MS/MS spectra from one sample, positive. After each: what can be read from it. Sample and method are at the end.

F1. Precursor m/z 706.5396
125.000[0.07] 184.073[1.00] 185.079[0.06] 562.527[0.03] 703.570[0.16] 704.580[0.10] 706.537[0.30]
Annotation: phosphatidylcholine; PC 30:0; C38H76NO8P; [M+H]+. Observed at 489 s.
Annotated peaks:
- 706.537 C38H77NO8P+ (precursor)
- 184.073 C5H15NO4P+
- 125.000 C2H6O4P+

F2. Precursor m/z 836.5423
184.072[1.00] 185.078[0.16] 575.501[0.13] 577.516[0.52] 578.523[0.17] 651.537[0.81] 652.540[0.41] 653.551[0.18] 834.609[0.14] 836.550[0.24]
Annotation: Lipid: PS 40:6 (C46H78NO10P, [M+H]+). Observed at 490 s.
Annotated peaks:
- 836.550 C46H79NO10P+ (precursor)
- 653.551 C43H73O4+
- 652.540 C39H75NO4P+
- 577.516 C37H69O4+
- 575.501 C37H67O4+

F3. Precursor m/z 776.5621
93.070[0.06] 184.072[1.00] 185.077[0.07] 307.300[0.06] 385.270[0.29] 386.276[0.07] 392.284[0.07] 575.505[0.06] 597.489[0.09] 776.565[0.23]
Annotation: Ion formula C45H79NO7P+; adduct and structure open. Likely class: Glycerophospholipids. Confidence 0.94. Observed at 490 s.
Annotated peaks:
- 385.270 C18H42O6P+
- 307.300 C21H39O+
- 184.072 C5H15NO4P+
- 93.070 C7H9+

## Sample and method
Source: Mus musculus
MS platform: maXis
Preparation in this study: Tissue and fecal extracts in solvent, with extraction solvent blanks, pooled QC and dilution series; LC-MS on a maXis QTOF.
Dataset: CalTech murine model autism study
Tags: mouse, autism, fecal, brain, placenta, intestine
